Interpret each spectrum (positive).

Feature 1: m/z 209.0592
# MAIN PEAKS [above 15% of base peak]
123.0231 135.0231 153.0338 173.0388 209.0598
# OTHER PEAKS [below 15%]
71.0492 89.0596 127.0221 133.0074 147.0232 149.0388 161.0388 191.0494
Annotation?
Precursor ion composition C14H9O2+; no structure assigned. Retention 1.9 min.

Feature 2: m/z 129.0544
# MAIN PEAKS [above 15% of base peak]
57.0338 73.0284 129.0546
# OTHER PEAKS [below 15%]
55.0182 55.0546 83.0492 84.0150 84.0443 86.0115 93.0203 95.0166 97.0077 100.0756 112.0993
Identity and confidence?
Composition C6H9O3+; not identified further. Confidence 0.99. Retention 2.3 min.

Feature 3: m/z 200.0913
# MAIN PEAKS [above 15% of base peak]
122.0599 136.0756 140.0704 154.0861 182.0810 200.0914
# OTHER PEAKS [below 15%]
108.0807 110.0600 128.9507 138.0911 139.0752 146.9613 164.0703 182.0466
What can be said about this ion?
Composition C9H14NO4+; not identified further. Confidence 0.96. Retention 2.3 min.

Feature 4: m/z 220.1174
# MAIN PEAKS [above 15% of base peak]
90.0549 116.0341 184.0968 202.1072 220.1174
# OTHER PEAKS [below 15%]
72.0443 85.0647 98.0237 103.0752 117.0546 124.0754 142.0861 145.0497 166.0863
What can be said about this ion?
[M+H]+, C9H17NO5, CC(C)(CO)C(O)C(=O)NCCC(=O)O, pantothenic acid [level 2] A positional isomer or stereoisomer could give the same spectrum. Belongs to Organic oxygen compounds > Organooxygen compounds. Retention 2.4 min.

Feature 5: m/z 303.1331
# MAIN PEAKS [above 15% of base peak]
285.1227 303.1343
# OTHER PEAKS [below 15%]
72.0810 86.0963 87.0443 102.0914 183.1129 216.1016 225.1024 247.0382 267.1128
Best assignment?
Best formula C16H18N2O4 as [M+H]+; not identified further. Retention 2.5 min.

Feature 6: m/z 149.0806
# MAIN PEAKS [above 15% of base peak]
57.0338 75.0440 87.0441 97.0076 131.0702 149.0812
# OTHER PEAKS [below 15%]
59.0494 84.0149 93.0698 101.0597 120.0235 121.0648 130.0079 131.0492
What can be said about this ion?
Composition C6H13O4+; not identified further. Confidence 0.99. Retention 2.5 min.

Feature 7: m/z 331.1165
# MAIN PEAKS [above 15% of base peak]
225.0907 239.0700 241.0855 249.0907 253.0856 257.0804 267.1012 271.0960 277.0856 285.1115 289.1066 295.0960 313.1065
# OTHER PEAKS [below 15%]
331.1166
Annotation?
Composition C18H19O6+; not identified further. Confidence 1.00. Retention 2.7 min.

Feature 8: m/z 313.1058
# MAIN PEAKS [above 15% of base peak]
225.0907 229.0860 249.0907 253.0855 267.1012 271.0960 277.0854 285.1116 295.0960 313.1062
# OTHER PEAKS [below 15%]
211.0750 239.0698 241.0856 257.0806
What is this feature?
Composition C18H17O5+; not identified further. Confidence 1.00. Retention 2.7 min.

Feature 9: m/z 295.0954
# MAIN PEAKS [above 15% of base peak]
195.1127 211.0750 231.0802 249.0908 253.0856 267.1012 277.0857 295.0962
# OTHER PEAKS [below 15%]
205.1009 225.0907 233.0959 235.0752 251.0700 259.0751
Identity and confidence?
Composition C18H15O4+; not identified further. Confidence 1.00. May be an in-source fragment of scan 7. Retention 2.7 min.

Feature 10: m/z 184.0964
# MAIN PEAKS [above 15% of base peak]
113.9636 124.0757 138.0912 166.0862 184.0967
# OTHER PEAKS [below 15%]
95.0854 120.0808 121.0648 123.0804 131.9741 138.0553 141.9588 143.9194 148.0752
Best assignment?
Ion C9H14NO3+, likely [M+H]+ of C9H13NO3; structure open. Confidence 0.86. Retention 2.8 min.

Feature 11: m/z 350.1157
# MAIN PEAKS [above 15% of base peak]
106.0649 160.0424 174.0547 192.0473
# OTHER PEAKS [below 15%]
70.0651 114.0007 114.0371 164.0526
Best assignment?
[M+H]+ of Ampicillin (C16H19N3O4S); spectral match. CC1(C)SC2C(N=C(O)C(N)c3ccccc3)C(=O)N2C1C(=O)O. Compound class: Lactams. Retention 2.9 min.

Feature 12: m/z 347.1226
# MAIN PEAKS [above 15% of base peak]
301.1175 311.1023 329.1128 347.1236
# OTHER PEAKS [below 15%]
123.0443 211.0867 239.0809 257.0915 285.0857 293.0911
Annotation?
Ion C17H19N2O6+, likely [M+H]+ of C17H18N2O6; structure open. Likely class: Harmala alkaloids. Confidence 0.97. Retention 2.9 min.
Candidates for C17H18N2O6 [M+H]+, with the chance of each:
13% O=C(O)c1cc2c([nH]c3ccccc32)c(C(O)CC(O)C(O)CO)n1 (in silico)
4% O=C(O)C(O)CC(O)C(O)C(O)c1nccc2c1[nH]c1ccccc12 (in silico)
83% not listed

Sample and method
Organism: Ceratotherium simum
Mass spectrometer: Q Exactive
This injection: extract: 50% methanol; material: feces; method: LC-MS/MS, Q Exactive, DDA
Project: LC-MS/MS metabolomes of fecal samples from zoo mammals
Keywords: Feces
Repository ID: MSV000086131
